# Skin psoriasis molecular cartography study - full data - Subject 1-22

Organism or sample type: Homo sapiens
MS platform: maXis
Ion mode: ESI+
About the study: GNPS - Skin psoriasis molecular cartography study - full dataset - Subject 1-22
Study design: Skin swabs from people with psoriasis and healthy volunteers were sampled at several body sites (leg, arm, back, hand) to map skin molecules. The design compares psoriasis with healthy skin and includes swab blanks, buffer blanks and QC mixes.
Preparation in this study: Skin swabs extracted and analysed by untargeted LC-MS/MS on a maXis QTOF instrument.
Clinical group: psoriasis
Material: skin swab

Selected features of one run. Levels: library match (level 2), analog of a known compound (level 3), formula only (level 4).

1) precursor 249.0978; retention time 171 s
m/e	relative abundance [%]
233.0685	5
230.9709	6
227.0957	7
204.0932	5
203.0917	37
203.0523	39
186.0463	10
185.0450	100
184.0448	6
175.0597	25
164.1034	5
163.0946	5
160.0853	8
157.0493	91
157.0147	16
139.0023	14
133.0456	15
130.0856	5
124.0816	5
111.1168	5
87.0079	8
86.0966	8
Likely formula C10H16O7 ([M+H]+, ion C10H17O7+). Likely class: Carboxylic acids and derivatives. Confidence 0.97.
Fragment ions: 87.0079 = C3H3O3+; 157.0493 = C7H9O4+; 175.0597 = C7H11O5+; 185.0450 = C8H9O5+; 203.0917 = C9H15O5+
Chance of each structure for C10H16O7 [M+H]+: CCOC(=O)CC(O)(CC(=O)OCC)C(=O)O (0.24); 5-ethoxy-3-ethoxycarbonyl-3-hydroxy-5-oxopentanoic acid, CCOC(=O)CC(O)(CC(=O)O)C(=O)OCC (0.13); 2-ethoxy-2-(2-ethoxy-2-oxoethyl)butanedioic acid, CCOC(=O)CC(CC(=O)O)(OCC)C(=O)O (0.04); something else (0.59)

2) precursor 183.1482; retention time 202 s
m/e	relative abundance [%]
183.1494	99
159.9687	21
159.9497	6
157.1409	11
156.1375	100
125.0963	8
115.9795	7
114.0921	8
Likely formula C10H18N2O ([M+H]+, ion C10H19N2O+). Confidence 0.97.
Fragment ions: 114.0921 = C6H12NO+; 125.0963 = C8H13O+; 156.1375 = C9H18NO+; 183.1494 = C10H19N2O+ (precursor)

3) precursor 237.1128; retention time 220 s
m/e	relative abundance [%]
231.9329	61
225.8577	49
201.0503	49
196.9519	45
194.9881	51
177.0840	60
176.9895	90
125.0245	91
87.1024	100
No annotation.

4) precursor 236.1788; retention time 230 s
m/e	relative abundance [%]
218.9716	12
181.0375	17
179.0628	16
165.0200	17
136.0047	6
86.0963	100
Unknown.

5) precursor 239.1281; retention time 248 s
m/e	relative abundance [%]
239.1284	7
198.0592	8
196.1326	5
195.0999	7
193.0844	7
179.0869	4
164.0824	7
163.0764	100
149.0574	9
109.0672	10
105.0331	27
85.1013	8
Likely formula C13H18O4 ([M+H]+, ion C13H19O4+). Likely class: Benzene and substituted derivatives. Confidence 0.96.
Fragment ions: 85.1013 = C6H13+; 105.0331 = C7H5O+; 163.0764 = C10H11O2+; 193.0844 = C11H13O3+; 195.0999 = C11H15O3+; 239.1284 = C13H19O4+ (precursor)
Chance of each structure for C13H18O4 [M+H]+: 1-(2-hydroxypropoxy)propan-2-yl benzoate, CC(O)COCC(C)OC(=O)c1ccccc1 (0.30); 3-(3-hydroxypropoxy)propyl benzoate, O=C(OCCCOCCCO)c1ccccc1 (0.12); 2-(2-hydroxypropoxy)propyl benzoate, CC(O)COC(C)COC(=O)c1ccccc1 (0.06); 1-(1-hydroxypropan-2-yloxy)propan-2-yl benzoate, CC(CO)OCC(C)OC(=O)c1ccccc1 (0.06); 2-(1-hydroxypropan-2-yloxy)propyl benzoate, CC(CO)OC(C)COC(=O)c1ccccc1 (0.03); something else (0.43)

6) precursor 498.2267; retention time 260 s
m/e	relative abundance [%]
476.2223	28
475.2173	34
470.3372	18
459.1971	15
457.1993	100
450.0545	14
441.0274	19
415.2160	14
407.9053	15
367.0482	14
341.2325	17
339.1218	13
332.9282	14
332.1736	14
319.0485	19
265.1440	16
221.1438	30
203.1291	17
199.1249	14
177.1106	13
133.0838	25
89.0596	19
Not annotated.

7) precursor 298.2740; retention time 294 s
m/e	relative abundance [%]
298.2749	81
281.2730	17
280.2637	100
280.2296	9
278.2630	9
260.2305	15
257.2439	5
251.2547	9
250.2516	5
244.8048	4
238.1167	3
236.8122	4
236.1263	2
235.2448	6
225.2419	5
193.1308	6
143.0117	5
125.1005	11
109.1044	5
Composition C18H36NO2+; not identified further. Confidence 0.98.
Fragment ions: 250.2516 = C17H32N+; 280.2637 = C18H34NO+; 298.2749 = C18H36NO2+ (precursor)

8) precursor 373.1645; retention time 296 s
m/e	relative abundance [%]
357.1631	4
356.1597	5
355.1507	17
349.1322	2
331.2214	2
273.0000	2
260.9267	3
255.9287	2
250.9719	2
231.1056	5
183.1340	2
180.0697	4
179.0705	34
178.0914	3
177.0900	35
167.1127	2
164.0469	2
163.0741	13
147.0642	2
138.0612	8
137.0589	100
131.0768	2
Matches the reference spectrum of Tetrahydrocurcumin. Formula C21H24O6, ion [M+H]+, structure COc1cc(CCC(=O)CC(=O)CCc2ccc(O)c(OC)c2)ccc1O. Class: Diarylheptanoids.
Fragment ions: 137.0589 = C8H9O2+ (*Cc1ccc(O)c(OC)c1); 163.0741 = C10H11O2+; 177.0900 = C11H13O2+; 179.0705 = C10H11O3+ (*C(=O)CCc1ccc(O)c(OC)c1)
